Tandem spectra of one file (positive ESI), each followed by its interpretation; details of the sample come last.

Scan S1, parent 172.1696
{89.0714, 1}
{100.1125, 2} = C6H14N+ (loss of C4H8O)
{116.1072, 21} = C6H14NO+ (loss of C4H8)
{117.1106, 2}
{122.0194, 1}
{125.9611, 1}
{127.0755, 2}
{128.1434, 1} = C8H18N+ (loss of C2H4O)
{130.1591, 18} = C8H20N+ (loss of C2H2O)
{130.9664, 1}
{131.1625, 2}
{148.9771, 2}
{149.9403, 1}
{150.0141, 2}
{172.1695, 100} = precursor
ID: C10H22NO+; most likely C10H21NO as [M+H]+. No structure assigned. Confidence 0.95. RT = 4.1 min

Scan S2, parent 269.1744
{81.0713, 3}
{83.0869, 4}
{95.0860, 8} = C7H11+
{107.0871, 5}
{109.1014, 19} = C8H13+
{111.0809, 5} = C7H11O+
{121.1025, 4}
{123.0820, 3}
{123.1189, 3}
{125.0962, 5} = C8H13O+
{135.0804, 10} = C9H11O+
{135.1184, 3}
{136.0855, 3}
{137.0960, 9} = C9H13O+
{139.0754, 14} = C8H11O2+
{149.1345, 11}
{151.1501, 12}
{153.0933, 3}
{167.1429, 10} = C11H19O+
{175.1483, 5} = C13H19+ (loss of C2H6O4)
{177.1298, 3}
{191.1430, 8} = C13H19O+ (loss of C2H6O3)
{193.1587, 10} = C13H21O+ (loss of C2H4O3)
{195.1127, 3}
{195.1378, 100} = C12H19O2+ (loss of C3H6O2)
{196.1413, 15}
{237.1518, 4}
{251.2042, 6}
ID: C15H25O4+; most likely C15H24O4 as [M+H]+. No structure assigned. Confidence 0.91. RT = 5.0 min

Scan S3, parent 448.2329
{81.0341, 4}
{83.0497, 2}
{99.0447, 1}
{105.0702, 2}
{107.0858, 2}
{111.0442, 2}
{123.0805, 1}
{129.0547, 3}
{133.0649, 100} = C9H9O+
{134.0681, 11}
{151.0753, 5} = C9H11O2+
{279.1225, 7} = C15H19O5+
{280.1256, 1}
{297.1329, 28} = C15H21O6+
{298.1363, 6}
ID: C24H34NO7+; most likely C24H30O7 as [M+NH4]+. No structure assigned. Class: Benzene and substituted derivatives. Confidence 0.91. RT = 4.7 min

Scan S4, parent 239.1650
{81.0712, 14}
{89.0601, 33}
{95.0504, 7}
{95.0871, 20}
{99.0455, 7}
{105.0339, 31} = C7H5O+
{107.0866, 13} = C8H11+
{109.1015, 100} = C8H13+
{110.1059, 6}
{121.1029, 14}
{123.0823, 24}
{123.1180, 7} = C9H15+
{127.0404, 9}
{133.0873, 17}
{135.0816, 8} = C9H11O+
{137.0962, 69} = C9H13O+
{138.1012, 9}
{151.1124, 6} = C10H15O+ (loss of C4H8O2)
{163.0754, 26}
{163.1133, 8}
{193.1619, 6}
{195.1082, 5}
{195.1255, 21}
{200.0702, 6}
{205.1247, 8}
{221.1557, 22}
{222.1584, 5}
{239.1643, 63} = precursor
ID: Ion formula C14H23O3+; adduct and structure open. Confidence 0.92. RT = 4.5 min

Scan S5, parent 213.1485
{81.0705, 8} = C6H9+
{83.0861, 9} = C6H11+
{88.0772, 4}
{93.0703, 11} = C7H9+
{95.0860, 44} = C7H11+
{107.0872, 12}
{109.1015, 100} = C8H13+
{110.1049, 13}
{111.0807, 32} = C7H11O+
{121.1013, 8} = C9H13+ (loss of C3H8O3)
{123.1170, 11} = C9H15+ (loss of C3H6O3)
{125.0962, 29} = C8H13O+ (loss of C4H8O2)
{127.0771, 4}
{135.1169, 8}
{137.1342, 5}
{139.0753, 56} = C8H11O2+ (loss of C4H10O)
{140.0805, 6}
{149.1324, 54} = C11H17+ (loss of CH2O2 + H2O)
{150.1379, 8}
{151.1481, 39}
{152.1518, 5}
{153.0910, 10} = C9H13O2+ (loss of C3H8O)
{167.1430, 48} = C11H19O+ (loss of CH2O2)
{168.1466, 6}
{177.1297, 4}
{177.1662, 4}
{195.1379, 64} = C12H19O2+ (loss of H2O)
{196.1418, 13}
ID: Level 3: related to the [M+H]+ ion of gamma-Undecalactone, CCCCCCCC1CCC(=O)O1, with +CO (+27.9949 Da). That gives C12H20O3 ([M+H]+). Treat the relationship as a lead only. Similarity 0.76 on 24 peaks. RT = 4.7 min

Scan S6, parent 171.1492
{81.0708, 3} = C6H9+ (loss of C3H10N2O)
{83.0860, 15} = C6H11+ (loss of C3H8N2O)
{84.0903, 2}
{88.9540, 11}
{89.0714, 69} = C3H9N2O+ (loss of C6H10)
{89.9409, 2}
{90.0696, 2}
{90.9045, 2}
{97.1025, 6}
{100.1124, 23} = C6H14N+ (loss of C3H5NO)
{101.0610, 2}
{107.0868, 2}
{107.9514, 5}
{109.1024, 2}
{111.0450, 2}
{111.0812, 2}
{122.0206, 6}
{125.0974, 3}
{125.9625, 2}
{128.1436, 14} = C8H18N+ (loss of HNCO)
{130.0628, 15}
{130.9680, 8}
{145.1022, 2}
{148.9771, 17}
{149.9423, 7}
{150.0143, 12}
{153.0930, 2}
{171.1491, 100} = precursor
ID: C9H19N2O+; most likely C9H18N2O as [M+H]+. No structure assigned. Confidence 0.93. RT = 4.9 min.
Ranked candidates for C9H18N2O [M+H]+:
- 1-Cyclohexyl-3-ethylurea, CCNC(=O)NC1CCCCC1: 13%
- none of these: 87%

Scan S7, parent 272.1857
{95.0860, 2}
{109.1015, 7} = C8H13+
{125.0964, 2}
{135.0805, 1}
{137.0963, 3}
{139.0754, 7} = C8H11O2+
{149.1325, 5} = C11H17+
{151.1482, 5} = C11H19+
{167.1430, 3}
{175.1482, 2}
{191.1427, 3}
{193.1586, 4}
{195.1379, 100} = C12H19O2+ (loss of C2H7NO2)
{196.1412, 18}
{197.1429, 1}
{199.0966, 1}
{226.1507, 1}
{237.1485, 1}
{255.1588, 54} = C14H23O4+ (loss of NH3)
{256.1623, 12}
ID: Ion formula C14H26NO4+; adduct and structure open. Confidence 1.00. RT = 4.2 min

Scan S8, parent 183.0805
{81.0712, 5}
{83.0862, 4}
{84.9603, 5}
{85.0298, 3}
{90.9491, 4}
{95.0496, 10} = C6H7O+ (loss of C7H4)
{95.0871, 5}
{105.0338, 100} = C7H5O+ benzoyl
{106.0371, 8}
{109.1015, 6}
{113.0614, 3}
{113.9639, 43}
{117.9799, 5}
{123.0457, 9}
{123.0807, 6}
{123.1185, 3}
{125.0598, 5}
{131.9742, 19}
{137.0977, 3}
{141.9605, 6}
{148.9789, 3}
{153.0567, 3}
{155.0710, 4}
{155.9764, 3}
{156.1387, 4}
{159.9713, 11}
{165.0934, 3}
{183.0831, 18} = precursor
ID: [M+H]+ of C13H10O: Benzophenone, O=C(c1ccccc1)c1ccccc1. Class: Benzene and substituted derivatives. Confidence 0.94. RT = 4.9 min.
Ranked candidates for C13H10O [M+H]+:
- Benzophenone, O=C(c1ccccc1)c1ccccc1: 94%
- none of these: 6%

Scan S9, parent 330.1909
{79.0549, 4} = C6H7+
{81.0705, 50} = C6H9+
{82.0659, 5} = C5H8N+
{82.0747, 3}
{93.0713, 2}
{95.0860, 7} = C7H11+
{96.0822, 3}
{98.9846, 5}
{100.0773, 2}
{102.0565, 4}
{109.1030, 2}
{115.0393, 21} = C5H7O3+
{116.0437, 2}
{116.0709, 8} = C5H10NO2+
{121.1027, 3}
{123.1170, 100} = C9H15+
{124.0871, 4}
{124.1218, 12}
{133.0497, 5} = C5H9O4+
{138.1277, 22} = C9H16N+
{139.1329, 2}
{149.0598, 14} = C9H9O2+
{156.1405, 2}
{158.1196, 2}
{165.1137, 3}
{198.1517, 3}
{207.1244, 5}
{218.1423, 2}
ID: C16H28NO6+; most likely C16H27NO6 as [M+H]+. No structure assigned. Class: Fatty Acyls. Confidence 0.97. RT = 4.7 min

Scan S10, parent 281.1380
{81.0349, 4}
{81.0712, 3}
{83.0497, 10} = C5H7O+
{83.0865, 1}
{85.0289, 12} = C4H5O2+
{87.0451, 3}
{89.0611, 1}
{91.0403, 6}
{91.0557, 4}
{95.0868, 4}
{99.0456, 4}
{101.0610, 1}
{105.0713, 3}
{107.0858, 57} = C8H11+
{108.0904, 5}
{109.0657, 2}
{109.1026, 4}
{111.0443, 10} = C6H7O2+
{119.0858, 8} = C9H11+
{121.1026, 3}
{123.0815, 1}
{129.0548, 10} = C6H9O3+
{133.0661, 1}
{135.0805, 100} = C9H11O+
{136.0839, 13}
{145.1020, 2}
{147.0651, 7} = C6H11O4+
{235.1350, 1}
ID: Ion formula C15H21O5+; adduct and structure open. Confidence 0.99. RT = 4.9 min.
Ranked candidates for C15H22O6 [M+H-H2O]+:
- Cc1ccc(C2OC(CO)C(O)C(C(O)CO)O2)cc1C: 9%
- Cc1ccc(C2OCC(O)C(C(O)C(O)CO)O2)c(C)c1: 5%
- none of these: 86%

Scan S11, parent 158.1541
{102.0917, 39} = C5H12NO+ (loss of C4H8)
{103.0949, 2}
{116.1072, 1}
{128.9506, 1}
{158.1538, 100} = precursor
ID: C9H20NO+; most likely C9H19NO as [M+H]+. No structure assigned. Confidence 0.99. RT = 4.0 min.
Ranked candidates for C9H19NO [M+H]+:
- N-(2-methylpropyl)pentanamide, CCCCC(=O)NCC(C)C: 6%
- N,N-dibutylformamide, CCCCN(C=O)CCCC: 3%
- 3-methyl-N-(2-methylpropyl)butanamide, CC(C)CNC(=O)CC(C)C: 3%
- none of these: 88%

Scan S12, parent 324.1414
{81.0705, 15} = C6H9+
{82.0738, 1}
{95.0859, 3}
{101.0239, 1}
{110.0341, 1}
{115.0392, 11} = C5H7O3+
{123.1170, 52} = C9H15+
{124.1203, 6}
{133.0497, 3}
{136.0495, 1}
{155.0314, 100} = C5H8NaO4+
{156.0347, 7}
{255.1592, 2}
{277.1408, 70}
{278.1442, 14}
{279.1200, 5} = C13H20NaO5+ (loss of CH3NO)
{324.1414, 37} = precursor
ID: C14H23NNaO6+; most likely C14H23NO6 as [M+Na]+. No structure assigned. Class: Fatty Acyls. Confidence 0.97. RT = 4.9 min

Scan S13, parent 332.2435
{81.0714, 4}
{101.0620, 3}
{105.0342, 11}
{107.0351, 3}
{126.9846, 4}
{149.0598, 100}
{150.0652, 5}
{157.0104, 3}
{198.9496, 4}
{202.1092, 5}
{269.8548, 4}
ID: Unknown. RT = 4.0 min

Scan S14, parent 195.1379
{81.0704, 5} = C6H9+
{83.0861, 6} = C6H11+
{93.0703, 14} = C7H9+
{95.0860, 37} = C7H11+
{96.0892, 3}
{107.0858, 15} = C8H11+ (loss of C4H8O2)
{109.1015, 100} = C8H13+ (loss of C4H6O2)
{110.1048, 10}
{111.0807, 42} = C7H11O+ (loss of C5H8O)
{112.0838, 3}
{113.9639, 5}
{119.0856, 3}
{121.1013, 10} = C9H13+ (loss of C3H6O2)
{123.1170, 12} = C9H15+ (loss of C3H4O2)
{125.0962, 28} = C8H13O+ (loss of C4H6O)
{133.1012, 6} = C10H13+ (loss of C2H6O2)
{135.0442, 7}
{135.1168, 7} = C10H15+ (loss of C2H4O2)
{137.0962, 4} = C9H13O+ (loss of C3H6O)
{139.0753, 31} = C8H11O2+ (loss of C4H8)
{140.0786, 3}
{149.1324, 52} = C11H17+ (loss of CH2O2)
{150.1358, 8}
{151.1482, 16} = C11H19+ (loss of CO2)
{153.0910, 7} = C9H13O2+ (loss of C3H6)
{167.1430, 40} = C11H19O+ (loss of CO)
{168.1463, 6}
{195.1379, 20} = precursor
ID: Ion formula C12H19O2+; adduct and structure open. Confidence 1.00. RT = 4.7 min

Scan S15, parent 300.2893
{81.0712, 2}
{83.0505, 4}
{83.0869, 2}
{84.0454, 1} = C4H6NO+
{85.0660, 2} = C5H9O+
{85.1026, 3}
{86.0616, 1}
{88.0767, 2} = C4H10NO+
{89.0611, 1}
{95.0865, 2} = C7H11+
{97.1026, 1}
{102.0923, 1}
{104.0709, 24} = C4H10NO2+
{106.0877, 1}
{107.0871, 2}
{109.1013, 4} = C8H13+
{113.0608, 1} = C6H9O2+
{123.1169, 11} = C9H15+
{131.0713, 1}
{133.1021, 1}
{149.1339, 1}
{165.9797, 1}
{213.1301, 1}
{255.1762, 1}
{282.2795, 5} = C18H36NO+ (loss of H2O)
{283.1725, 2}
{284.2968, 1}
{300.2893, 100} = precursor
ID: Ion formula C18H38NO2+; adduct and structure open. Confidence 1.00. RT = 5.1 min

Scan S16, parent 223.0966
{149.0233, 100} = C8H5O3+ (loss of C4H10O)
{150.0266, 11}
{155.9746, 2}
{156.9836, 1}
{159.9691, 1}
{177.0545, 23} = C10H9O3+ (loss of C2H6O)
{177.9565, 2}
{178.0580, 3}
{200.9724, 2}
ID: [M+H]+ of C12H14O4: Diethyl phthalate, CCOC(=O)c1ccccc1C(=O)OCC. Class: Benzene and substituted derivatives. Confidence 0.92. RT = 4.4 min.
Ranked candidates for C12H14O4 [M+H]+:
- Diethyl phthalate, CCOC(=O)c1ccccc1C(=O)OCC: 92%
- none of these: 8%

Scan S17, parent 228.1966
{81.0704, 43} = C6H9+
{83.0861, 55} = C6H11+
{93.0713, 10}
{95.0860, 100} = C7H11+
{96.0903, 9}
{97.0663, 8}
{97.1016, 32} = C7H13+
{101.0600, 14} = C5H9O2+
{107.0871, 8}
{109.1015, 64} = C8H13+
{110.1063, 10}
{111.0455, 9}
{111.0820, 11}
{119.0860, 20} = C9H11+
{123.1183, 9}
{129.0564, 11}
{133.1014, 19} = C10H13+ (loss of C3H13NO2)
{135.1187, 8}
{137.0977, 10}
{147.0669, 8}
{147.1169, 13} = C11H15+ (loss of C2H11NO2)
{151.1502, 8}
{175.1506, 61}
{176.1541, 13}
{193.1591, 26} = C13H21O+ (loss of H2O + NH3)
{211.1726, 11}
{212.0653, 30}
{228.1974, 16} = precursor
ID: Ion formula C13H26NO2+; adduct and structure open. Class: Fatty Acyls. Confidence 1.00. RT = 4.1 min

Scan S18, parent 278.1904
{84.0813, 8} = C5H10N+
{91.0547, 28} = C7H7+
{92.0580, 3}
{105.0702, 27} = C8H9+
{106.0748, 2}
{117.0701, 26} = C9H9+
{118.0736, 3}
{129.0699, 3} = C10H9+
{149.0234, 5}
{155.0854, 7} = C12H11+
{156.0911, 1}
{178.0779, 3}
{179.0852, 3} = C14H11+ (loss of C6H13N)
{191.0854, 13} = C15H11+ (loss of C5H13N)
{192.0925, 3}
{193.1039, 1}
{203.0885, 1}
{204.0936, 2}
{205.1010, 6} = C16H13+ (loss of C4H11N)
{206.1064, 1}
{218.1089, 7} = C17H14+•
{219.1158, 1}
{221.1545, 1}
{233.0998, 1}
{233.1322, 42} = C18H17+ (loss of C2H7N)
{234.1356, 9}
{238.1468, 1}
{278.1900, 100} = precursor
ID: Ion formula C20H24N+; adduct and structure open. Class: Dibenzocycloheptenes. Confidence 1.00. RT = 4.1 min

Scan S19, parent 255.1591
{83.0862, 2}
{95.0860, 4} = C7H11+
{107.0858, 2}
{109.1015, 18} = C8H13+
{110.1050, 1}
{111.0807, 3}
{123.0808, 1}
{123.1169, 2}
{125.0962, 5} = C8H13O+
{135.0805, 4}
{135.1167, 1}
{137.0960, 7} = C9H13O+
{139.0753, 12} = C8H11O2+
{149.1324, 11} = C11H17+
{150.1357, 2}
{151.1120, 2}
{151.1481, 11} = C11H19+
{152.1516, 2}
{153.0910, 3}
{167.1429, 8} = C11H19O+ (loss of C3H4O3)
{175.1480, 2}
{191.1429, 4}
{193.1588, 4}
{195.1379, 100} = C12H19O2+ (loss of C2H4O2)
{196.1413, 18}
{232.9279, 2}
{237.1487, 2}
{255.1589, 9} = precursor
ID: Ion formula C14H23O4+; adduct and structure open. Confidence 0.99. RT = 4.2 min

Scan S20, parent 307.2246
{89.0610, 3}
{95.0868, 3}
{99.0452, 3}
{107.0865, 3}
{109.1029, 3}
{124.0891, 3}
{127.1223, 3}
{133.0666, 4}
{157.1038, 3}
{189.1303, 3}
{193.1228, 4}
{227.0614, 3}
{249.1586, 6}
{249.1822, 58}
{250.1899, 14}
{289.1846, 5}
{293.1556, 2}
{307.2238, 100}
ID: Unknown. RT = 4.8 min

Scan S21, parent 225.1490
{81.0705, 9} = C6H9+
{83.0861, 7} = C6H11+
{85.0661, 3}
{90.9771, 10}
{93.0713, 3}
{95.0860, 11} = C7H11+
{97.1017, 5} = C7H13+
{107.0871, 3}
{109.1014, 12} = C8H13+
{119.0869, 2}
{121.1029, 6}
{123.0821, 3}
{123.1169, 5} = C9H15+
{124.0871, 4}
{125.0712, 7}
{125.0977, 2}
{135.1186, 3}
{149.1343, 3}
{151.1499, 3}
{155.0703, 3} = C8H11O3+ (loss of C5H10)
{169.0881, 4}
{189.1662, 3}
{191.1096, 2}
{191.1820, 3}
{207.1107, 3}
{207.1379, 86} = C13H19O2+ (loss of H2O)
{208.1412, 15}
{225.1484, 100} = precursor
ID: Ion formula C13H21O3+; adduct and structure open. Confidence 0.91. RT = 5.1 min

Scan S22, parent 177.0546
{91.0546, 2}
{119.0493, 7} = C8H7O+ (loss of C2H2O2)
{121.0286, 4}
{149.0233, 100} = C8H5O3+ (loss of C2H4)
{150.0266, 11}
ID: Ion formula C10H9O3+; adduct and structure open. Possibly formed in the source. Confidence 0.96. RT = 4.4 min

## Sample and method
Species: Homo sapiens
Acquired on: Q Exactive
Preparation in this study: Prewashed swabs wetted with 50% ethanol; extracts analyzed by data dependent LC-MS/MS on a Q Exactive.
Material: skin and surface swab
Extract: 50% ethanol swab
Project: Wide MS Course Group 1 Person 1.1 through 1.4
